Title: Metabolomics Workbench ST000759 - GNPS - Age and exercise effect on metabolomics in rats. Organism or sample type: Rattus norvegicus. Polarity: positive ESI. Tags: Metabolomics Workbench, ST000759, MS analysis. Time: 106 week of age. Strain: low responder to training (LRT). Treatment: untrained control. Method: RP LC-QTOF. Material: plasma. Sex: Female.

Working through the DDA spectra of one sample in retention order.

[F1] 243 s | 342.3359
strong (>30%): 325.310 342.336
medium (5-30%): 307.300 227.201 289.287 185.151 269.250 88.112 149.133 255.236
Ion formula C21H44NO2+; adduct and structure open.
Peaks: m/z 149.133 C11H17+ loss of C10H27NO2; m/z 227.201 C14H27O2+ loss of C7H17N; m/z 307.300 C21H39O+ loss of H2O + NH3; m/z 325.310 C21H41O2+ loss of NH3; m/z 342.336 C21H44NO2+ precursor

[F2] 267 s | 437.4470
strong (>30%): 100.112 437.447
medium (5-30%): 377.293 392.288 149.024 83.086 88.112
C28H57N2O+; most likely C28H56N2O as [M+H]+. No structure assigned.
Peaks: m/z 83.086 C6H11+; m/z 88.112 C5H14N+; m/z 100.112 C6H14N+; m/z 437.447 C28H57N2O+ precursor

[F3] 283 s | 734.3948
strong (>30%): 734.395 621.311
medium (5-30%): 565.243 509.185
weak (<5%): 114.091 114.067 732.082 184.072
Best formula C41H48FN9O3 as [M+H]+; not identified further.
Peaks: m/z 114.067 C4H8N3O+; m/z 114.091 C6H12NO+; m/z 184.072 C7H10N3O3+; m/z 509.185 C27H22FN8O2+; m/z 734.395 C41H49FN9O3+ precursor

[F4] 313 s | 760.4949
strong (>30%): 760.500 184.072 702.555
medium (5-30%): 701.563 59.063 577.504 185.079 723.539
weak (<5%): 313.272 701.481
Precursor ion composition C43H71NO8P+; no structure assigned.
Peaks: m/z 184.072 C9H12O4+•; m/z 760.500 C43H71NO8P+ precursor

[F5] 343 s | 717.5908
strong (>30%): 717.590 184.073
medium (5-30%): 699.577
sphingomyelin; SM 35:1;O2; C40H81N2O6P; [M+H]+.
Peaks: m/z 184.073 C5H15NO4P+; m/z 717.590 C40H82N2O6P+ precursor

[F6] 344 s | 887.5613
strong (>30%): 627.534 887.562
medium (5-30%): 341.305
C47H84O13P+; most likely C47H83O13P as [M+H]+. No structure assigned. Class: Glycerophospholipids.
Peaks: m/z 341.305 C21H41O3+; m/z 627.534 C41H71O4+; m/z 887.562 C47H84O13P+ precursor

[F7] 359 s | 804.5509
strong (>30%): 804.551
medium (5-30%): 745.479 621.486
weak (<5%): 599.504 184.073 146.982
C44H80NNaO8P+; most likely C44H80NO8P as [M+Na]+. No structure assigned.
Peaks: m/z 146.982 C2H5NaO4P+; m/z 745.479 C41H71NaO8P+ loss of C3H9N; m/z 804.551 C44H80NNaO8P+ precursor

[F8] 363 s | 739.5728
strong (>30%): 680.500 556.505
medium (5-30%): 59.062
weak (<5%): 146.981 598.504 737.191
C40H81N2NaO6P+; most likely C40H81N2O6P as [M+Na]+. No structure assigned.
Peaks: m/z 680.500 C37H72NNaO6P+ loss of C3H9N

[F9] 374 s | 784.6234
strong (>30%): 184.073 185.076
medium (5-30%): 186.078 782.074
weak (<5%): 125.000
Ion formula C45H87NO7P+; adduct and structure open. Class: Glycerophospholipids.
Peaks: m/z 125.000 C2H6O4P+; m/z 184.073 C5H15NO4P+

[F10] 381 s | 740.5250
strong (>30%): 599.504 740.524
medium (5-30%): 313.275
Ion formula C41H75NO8P+; adduct and structure open. Class: Glycerophospholipids.
Peaks: m/z 313.275 C19H37O3+; m/z 599.504 C39H67O4+ loss of C2H8NO4P; m/z 740.524 C41H75NO8P+ precursor

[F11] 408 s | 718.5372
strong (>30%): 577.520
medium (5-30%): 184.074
Ion formula C39H77NO8P+; adduct and structure open. Class: Glycerophospholipids.
Peaks: m/z 184.074 C5H15NO4P+; m/z 577.520 C37H69O4+ loss of C2H8NO4P

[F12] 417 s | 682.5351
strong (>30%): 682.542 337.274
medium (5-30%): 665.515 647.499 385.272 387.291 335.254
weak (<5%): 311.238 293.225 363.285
Best ion formula, uncertain: C43H72NO5+.
Peaks: m/z 311.238 C22H31O+; m/z 337.274 C21H37O3+; m/z 387.291 C25H39O3+; m/z 665.515 C43H69O5+ loss of NH3; m/z 682.542 C43H72NO5+ precursor

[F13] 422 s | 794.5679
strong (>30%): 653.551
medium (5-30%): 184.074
Ion formula C45H81NO8P+; adduct and structure open.
Peaks: m/z 184.074 C5H15NO4P+; m/z 653.551 C43H73O4+ loss of C2H8NO4P

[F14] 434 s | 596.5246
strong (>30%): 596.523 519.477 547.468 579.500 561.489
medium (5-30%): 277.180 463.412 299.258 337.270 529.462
C36H70NO5+; most likely C36H66O5 as [M+NH4]+. No structure assigned. Class: Glycerolipids.
Peaks: m/z 277.180 C17H25O3+; m/z 299.258 C18H35O3+; m/z 519.477 C34H63O3+ loss of C2H7NO2; m/z 529.462 C35H61O3+ loss of CH9NO2; m/z 561.489 C36H65O4+ loss of H2O + NH3; m/z 579.500 C36H67O5+ loss of NH3; m/z 596.523 C36H70NO5+ precursor

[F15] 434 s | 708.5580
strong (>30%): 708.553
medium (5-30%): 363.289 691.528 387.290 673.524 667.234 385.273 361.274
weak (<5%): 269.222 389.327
Lipid: DG 42:9 (C45H70O5, [M+NH4]+).
Peaks: m/z 361.274 C23H37O3+; m/z 363.289 C23H39O3+; m/z 385.273 C25H37O3+; m/z 387.290 C25H39O3+; m/z 389.327 C22H45O5+; m/z 673.524 C45H69O4+ loss of H2O + NH3; m/z 691.528 C45H71O5+ loss of NH3; m/z 708.553 C45H74NO5+ precursor

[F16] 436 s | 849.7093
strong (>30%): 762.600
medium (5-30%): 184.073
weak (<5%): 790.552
Ion formula C47H98N2O8P+; adduct and structure open.
Peaks: m/z 184.073 C5H15NO4P+; m/z 762.600 C42H85NO8P+ loss of C5H13N

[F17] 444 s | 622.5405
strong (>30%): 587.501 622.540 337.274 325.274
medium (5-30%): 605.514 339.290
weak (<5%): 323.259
diacylglycerol; DG 17:1_18:2; C38H68O5; [M+NH4]+.
Peaks: m/z 323.259 C20H35O3+; m/z 325.274 C20H37O3+; m/z 337.274 C21H37O3+; m/z 339.290 C21H39O3+; m/z 605.514 C38H69O5+ loss of NH3; m/z 622.540 C38H72NO5+ precursor

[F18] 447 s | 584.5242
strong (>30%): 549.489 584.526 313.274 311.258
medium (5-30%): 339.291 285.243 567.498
DG 16:0_16:1, C35H66O5, [M+NH4]+; diacylglycerol by its class-specific fragments.
Peaks: m/z 285.243 C17H33O3+; m/z 311.258 C19H35O3+; m/z 313.274 C19H37O3+; m/z 339.291 C21H39O3+; m/z 549.489 C35H65O4+ loss of H2O + NH3; m/z 567.498 C35H67O5+ loss of NH3; m/z 584.526 C35H70NO5+ precursor

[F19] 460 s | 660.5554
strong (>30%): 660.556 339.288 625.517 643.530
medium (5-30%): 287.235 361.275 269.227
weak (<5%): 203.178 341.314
C41H74NO5+; most likely C41H70O5 as [M+NH4]+. No structure assigned.
Peaks: m/z 269.227 C20H29+; m/z 339.288 C21H39O3+; m/z 361.275 C23H37O3+; m/z 643.530 C41H71O5+ loss of NH3; m/z 660.556 C41H74NO5+ precursor

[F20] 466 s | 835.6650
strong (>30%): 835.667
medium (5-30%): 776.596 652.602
Lipid SM 42:2;O2 (C47H93N2O6P, [M+Na]+); chains and positions are not fixed.
Peaks: m/z 776.596 C44H84NNaO6P+ loss of C3H9N; m/z 835.667 C47H93N2NaO6P+ precursor

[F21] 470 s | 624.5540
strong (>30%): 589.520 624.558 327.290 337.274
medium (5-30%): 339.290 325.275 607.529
Level 3: DG 17:0_18:2 | C38H70O5 | [M+NH4]+. Double-bond positions are not determined.
Peaks: m/z 325.275 C20H37O3+; m/z 327.290 C20H39O3+; m/z 337.274 C21H37O3+; m/z 339.290 C21H39O3+; m/z 589.520 C38H69O4+ loss of H2O + NH3; m/z 607.529 C38H71O5+ loss of NH3; m/z 624.558 C38H74NO5+ precursor

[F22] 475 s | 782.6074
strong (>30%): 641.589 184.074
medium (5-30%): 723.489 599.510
Precursor ion composition C45H85NO7P+; no structure assigned.
Peaks: m/z 184.074 C5H15NO4P+; m/z 641.589 C43H77O3+ loss of C2H8NO4P

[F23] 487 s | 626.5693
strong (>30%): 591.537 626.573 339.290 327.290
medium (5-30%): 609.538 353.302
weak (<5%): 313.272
diacylglycerol; DG 17:0_18:1; C38H72O5; [M+NH4]+.
Peaks: m/z 327.290 C20H39O3+; m/z 339.290 C21H39O3+; m/z 591.537 C38H71O4+ loss of H2O + NH3; m/z 626.573 C38H76NO5+ precursor

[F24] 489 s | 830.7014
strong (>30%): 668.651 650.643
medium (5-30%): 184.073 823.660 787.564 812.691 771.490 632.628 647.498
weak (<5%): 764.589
C48H96NO9+; most likely C48H95NO9 as [M+H]+. No structure assigned.
Peaks: m/z 184.073 C9H12O4+•; m/z 650.643 C42H84NO3+ loss of C6H12O6; m/z 668.651 C46H84O2+•

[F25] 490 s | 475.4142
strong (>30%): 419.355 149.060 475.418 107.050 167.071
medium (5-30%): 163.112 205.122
Ion formula C31H55O3+; adduct and structure open. Class: Fatty Acyls.
Peaks: m/z 107.050 C7H7O+; m/z 149.060 C9H9O2+; m/z 163.112 C11H15O+; m/z 167.071 C9H11O3+; m/z 205.122 C13H17O2+; m/z 419.355 C27H47O3+ loss of C4H8; m/z 475.418 C31H55O3+ precursor

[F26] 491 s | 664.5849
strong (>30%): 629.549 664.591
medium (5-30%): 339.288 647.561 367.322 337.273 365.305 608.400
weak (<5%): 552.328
C41H78NO5+; most likely C41H74O5 as [M+NH4]+. No structure assigned. Class: Glycerolipids.
Peaks: m/z 337.273 C21H37O3+; m/z 365.305 C23H41O3+; m/z 367.322 C23H43O3+; m/z 629.549 C41H73O4+ loss of H2O + NH3; m/z 647.561 C41H75O5+ loss of NH3; m/z 664.591 C41H78NO5+ precursor

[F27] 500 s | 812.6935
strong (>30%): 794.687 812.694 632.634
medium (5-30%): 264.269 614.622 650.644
Ion formula C48H94NO8+; adduct and structure open.
Peaks: m/z 264.269 C18H34N+; m/z 614.622 C42H80NO+ loss of C6H14O7; m/z 632.634 C42H82NO2+ loss of C6H12O6; m/z 650.644 C42H84NO3+ loss of C6H10O5; m/z 794.687 C48H92NO7+ loss of H2O; m/z 812.694 C48H94NO8+ precursor

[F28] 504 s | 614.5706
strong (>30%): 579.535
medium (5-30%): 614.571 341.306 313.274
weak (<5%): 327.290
Best ion formula, uncertain: C37H76NO5+.
Peaks: m/z 313.274 C19H37O3+; m/z 327.290 C20H39O3+; m/z 341.306 C21H41O3+; m/z 579.535 C37H71O4+ loss of H2O + NH3; m/z 614.571 C37H76NO5+ precursor

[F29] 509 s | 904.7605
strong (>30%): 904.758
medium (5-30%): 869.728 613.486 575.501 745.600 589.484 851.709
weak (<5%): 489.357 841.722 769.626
C55H102NO8+; most likely C55H98O8 as [M+NH4]+. No structure assigned. Class: Glycerolipids.
Peaks: m/z 489.357 C30H49O5+; m/z 589.484 C37H65O5+; m/z 745.600 C46H81O7+ loss of C9H21NO; m/z 841.722 C53H95NO6+•; m/z 869.728 C55H97O7+ loss of H2O + NH3; m/z 904.758 C55H102NO8+ precursor

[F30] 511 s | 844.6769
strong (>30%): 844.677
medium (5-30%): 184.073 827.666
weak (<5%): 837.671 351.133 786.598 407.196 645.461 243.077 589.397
phosphatidylcholine; PC 40:1; C48H94NO8P; [M+H]+.
Peaks: m/z 184.073 C9H12O4+•; m/z 844.677 C48H95NO8P+ precursor
